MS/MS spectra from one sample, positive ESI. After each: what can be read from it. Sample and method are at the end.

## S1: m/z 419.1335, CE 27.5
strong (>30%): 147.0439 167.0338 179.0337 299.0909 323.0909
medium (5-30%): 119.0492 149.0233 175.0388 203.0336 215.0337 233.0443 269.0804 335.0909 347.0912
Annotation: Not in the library, but it fragments like Hemiphloin (O=C1CC(c2ccc(O)cc2)Oc2cc(O)c(C3OC(CO)C(O)C(O)C3O)c(O)c21) offset by -15.9949 = -O. 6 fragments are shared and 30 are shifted. Ion C21H23O9+, neutral C21H22O9. Likely change: one oxygen fewer (a deoxy form). The link is tentative.
Peaks: m/z 119.0492 C8H7O+; m/z 147.0439 C9H7O2+; m/z 149.0233 C8H5O3+; m/z 167.0338 C8H7O4+; m/z 175.0388 C10H7O3+; m/z 179.0337 C9H7O4+; m/z 203.0336 C11H7O4+; m/z 215.0337 C12H7O4+; m/z 233.0443 C12H9O5+; m/z 269.0804 C16H13O4+; m/z 299.0909 C17H15O5+; m/z 323.0909 C19H15O5+ (loss of C2H8O4); m/z 335.0909 C20H15O5+ (loss of CH8O4); m/z 347.0912 C21H15O5+ (loss of H8O4)

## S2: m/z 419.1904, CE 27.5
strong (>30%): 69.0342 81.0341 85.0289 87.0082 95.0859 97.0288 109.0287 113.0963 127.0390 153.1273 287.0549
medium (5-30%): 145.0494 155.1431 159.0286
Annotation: Composition C19H31O10+; not identified further.
Peaks: m/z 69.0342 C4H5O+; m/z 81.0341 C5H5O+; m/z 85.0289 C4H5O2+; m/z 87.0082 C3H3O3+; m/z 95.0859 C7H11+; m/z 97.0288 C5H5O2+; m/z 109.0287 C6H5O2+; m/z 113.0963 C7H13O+; m/z 127.0390 C6H7O3+; m/z 145.0494 C6H9O4+; m/z 153.1273 C10H17O+; m/z 155.1431 C10H19O+; m/z 159.0286 C6H7O5+

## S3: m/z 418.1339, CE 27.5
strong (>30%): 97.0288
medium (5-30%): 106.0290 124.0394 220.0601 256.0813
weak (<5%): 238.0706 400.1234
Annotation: Composition C17H24NO11+; not identified further. Likely class: Pyridines and derivatives.
Peaks: m/z 97.0288 C5H5O2+; m/z 106.0290 C6H4NO+; m/z 124.0394 C6H6NO2+; m/z 220.0601 C11H10NO4+; m/z 256.0813 C11H14NO6+; m/z 400.1234 C17H22NO10+ (loss of H2O)

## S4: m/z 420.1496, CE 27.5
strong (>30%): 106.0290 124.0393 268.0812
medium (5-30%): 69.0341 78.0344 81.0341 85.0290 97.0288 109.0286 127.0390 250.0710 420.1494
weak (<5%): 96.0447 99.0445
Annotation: Likely formula C17H25NO11 ([M+H]+, ion C17H26NO11+).
Structure candidates for C17H25NO11 [M+H]+, most likely first: O=C(OCC1OC(OCC(O)C(O)C(O)CO)C(O)C(O)C1O)c1cccnc1 (in silico) (0.16); O=C(OCC1OC(OC(C(O)CO)C(O)CO)C(O)C(O)C1O)c1cccnc1 (in silico) (0.03); O=C(OCC1OC(OC(CO)C(O)C(O)CO)C(O)C(O)C1O)c1cccnc1 (in silico) (0.03); something else (0.78)
Peaks: m/z 69.0341 C4H5O+; m/z 78.0344 C5H4N+; m/z 81.0341 C5H5O+; m/z 85.0290 C4H5O2+; m/z 96.0447 C5H6NO+; m/z 97.0288 C5H5O2+; m/z 106.0290 C6H4NO+; m/z 109.0286 C6H5O2+; m/z 124.0393 C6H6NO2+; m/z 127.0390 C6H7O3+; m/z 268.0812 C12H14NO6+; m/z 420.1494 precursor

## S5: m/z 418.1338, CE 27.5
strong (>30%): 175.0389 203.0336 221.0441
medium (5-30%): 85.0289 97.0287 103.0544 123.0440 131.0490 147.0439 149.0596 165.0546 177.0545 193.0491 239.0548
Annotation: Likely formula C17H20O11 ([M+NH4]+, ion C17H24NO11+).
Peaks: m/z 85.0289 C4H5O2+; m/z 97.0287 C5H5O2+; m/z 103.0544 C8H7+; m/z 123.0440 C7H7O2+; m/z 131.0490 C9H7O+; m/z 147.0439 C9H7O2+; m/z 149.0596 C9H9O2+; m/z 165.0546 C9H9O3+; m/z 175.0389 C10H7O3+; m/z 177.0545 C10H9O3+; m/z 193.0491 C10H9O4+; m/z 203.0336 C11H7O4+; m/z 221.0441 C11H9O5+; m/z 239.0548 C11H11O6+

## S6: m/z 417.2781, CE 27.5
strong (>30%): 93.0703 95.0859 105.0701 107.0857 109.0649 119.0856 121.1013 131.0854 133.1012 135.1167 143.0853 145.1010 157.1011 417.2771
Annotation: Best ion formula, uncertain: C29H37O2+.
Peaks: m/z 93.0703 C7H9+; m/z 95.0859 C7H11+; m/z 105.0701 C8H9+; m/z 107.0857 C8H11+; m/z 109.0649 C7H9O+; m/z 119.0856 C9H11+; m/z 121.1013 C9H13+; m/z 131.0854 C10H11+; m/z 133.1012 C10H13+; m/z 135.1167 C10H15+; m/z 143.0853 C11H11+; m/z 145.1010 C11H13+; m/z 157.1011 C12H13+; m/z 417.2771 precursor

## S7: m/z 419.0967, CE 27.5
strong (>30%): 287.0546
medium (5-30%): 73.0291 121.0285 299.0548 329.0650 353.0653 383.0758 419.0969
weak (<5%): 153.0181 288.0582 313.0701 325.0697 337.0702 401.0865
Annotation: [M+H]+ of C20H18O10. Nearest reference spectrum Kaempferol-3-O-arabinoside, OC1COC(Oc2c(-c3ccc(O)cc3)oc3cc(O)cc(O)c3c2=O)C(O)C1O; the fit is partial, so an isomer is as likely. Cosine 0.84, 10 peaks.
Peaks: m/z 73.0291 C3H5O2+; m/z 121.0285 C7H5O2+; m/z 153.0181 C7H5O4+; m/z 287.0546 C15H11O6+; m/z 419.0969 precursor

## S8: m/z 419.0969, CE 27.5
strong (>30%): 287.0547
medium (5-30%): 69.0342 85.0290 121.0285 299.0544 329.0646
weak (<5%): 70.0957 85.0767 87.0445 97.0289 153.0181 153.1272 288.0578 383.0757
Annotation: Composition C20H19O10+; not identified further. Likely class: Flavonoids.
Peaks: m/z 69.0342 C4H5O+; m/z 85.0290 C4H5O2+; m/z 97.0289 C5H5O2+; m/z 121.0285 C7H5O2+; m/z 153.0181 C7H5O4+; m/z 287.0547 C15H11O6+; m/z 299.0544 C16H11O6+; m/z 329.0646 C17H13O7+ (loss of C3H6O3)
